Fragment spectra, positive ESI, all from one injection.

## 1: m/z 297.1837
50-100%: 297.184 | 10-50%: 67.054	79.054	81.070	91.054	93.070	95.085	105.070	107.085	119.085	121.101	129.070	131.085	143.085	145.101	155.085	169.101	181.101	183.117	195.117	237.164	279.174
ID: Composition C20H25O2+; not identified further. Confidence 1.00. Retention time: 3.3 min.
Peak formulas, by exact mass: 67.054 C5H7+ | 79.054 C6H7+ | 81.070 C6H9+ | 91.054 C7H7+ | 93.070 C7H9+ | 95.085 C7H11+ | 105.070 C8H9+ (loss of C12H16O2) | 107.085 C8H11+ (loss of C12H14O2) | 119.085 C9H11+ (loss of C11H14O2) | 121.101 C9H13+ (loss of C11H12O2) | 129.070 C10H9+ (loss of C10H16O2) | 131.085 C10H11+ (loss of C10H14O2) | 143.085 C11H11+ (loss of C9H14O2) | 145.101 C11H13+ (loss of C9H12O2) | 155.085 C12H11+ (loss of C8H14O2) | 169.101 C13H13+ (loss of C7H12O2) | 181.101 C14H13+ (loss of C6H12O2) | 183.117 C14H15+ (loss of C6H10O2) | 195.117 C15H15+ (loss of C5H10O2) | 237.164 C18H21+ (loss of C2H4O2) | 279.174 C20H23O+ (loss of H2O) | 297.184 precursor

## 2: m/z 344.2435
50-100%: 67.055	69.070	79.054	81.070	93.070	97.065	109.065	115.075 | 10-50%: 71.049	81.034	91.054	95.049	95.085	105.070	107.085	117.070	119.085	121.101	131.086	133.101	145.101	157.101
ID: Ion C18H34NO5+, likely [M+NH4]+ of C18H30O5; structure open. Confidence 0.94. Retention time: 3.3 min.
Peak formulas, by exact mass: 67.055 C5H7+ | 69.070 C5H9+ | 71.049 C4H7O+ | 79.054 C6H7+ | 81.034 C5H5O+ | 81.070 C6H9+ | 91.054 C7H7+ | 93.070 C7H9+ | 95.049 C6H7O+ | 95.085 C7H11+ | 97.065 C6H9O+ | 105.070 C8H9+ | 107.085 C8H11+ | 109.065 C7H9O+ | 115.075 C6H11O2+ | 117.070 C9H9+ | 119.085 C9H11+ | 121.101 C9H13+ | 131.086 C10H11+ | 133.101 C10H13+ | 145.101 C11H13+ (loss of C7H21NO5) | 157.101 C12H13+ (loss of C6H21NO5)

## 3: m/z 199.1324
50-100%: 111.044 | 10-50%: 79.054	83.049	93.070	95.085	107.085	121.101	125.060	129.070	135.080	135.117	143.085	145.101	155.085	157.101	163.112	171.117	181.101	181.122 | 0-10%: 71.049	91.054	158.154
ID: Composition C11H19O3+; not identified further. Confidence 1.00. Retention time: 3.3 min.
Peak formulas, by exact mass: 71.049 C4H7O+ (loss of C7H12O2) | 79.054 C6H7+ (loss of C5H12O3) | 83.049 C5H7O+ (loss of C6H12O2) | 91.054 C7H7+ (loss of C4H12O3) | 93.070 C7H9+ (loss of C4H10O3) | 95.085 C7H11+ (loss of C4H8O3) | 107.085 C8H11+ (loss of C3H8O3) | 111.044 C6H7O2+ (loss of C5H12O) | 121.101 C9H13+ (loss of C2H6O3) | 125.060 C7H9O2+ (loss of C4H10O) | 129.070 C10H9+ (loss of CH10O3) | 135.080 C9H11O+ (loss of C2H8O2) | 135.117 C10H15+ (loss of CH2O2 + H2O) | 145.101 C11H13+ (loss of 3 H2O) | 163.112 C11H15O+ (loss of 2 H2O) | 181.122 C11H17O2+ (loss of H2O)

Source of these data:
Source given for the study: environmental samples
Mass spectrometer: Q Exactive
Preparation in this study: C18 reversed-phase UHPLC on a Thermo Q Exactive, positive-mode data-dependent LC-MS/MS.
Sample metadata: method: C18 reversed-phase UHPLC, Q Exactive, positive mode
Data set: EMP 500 Metabolomics
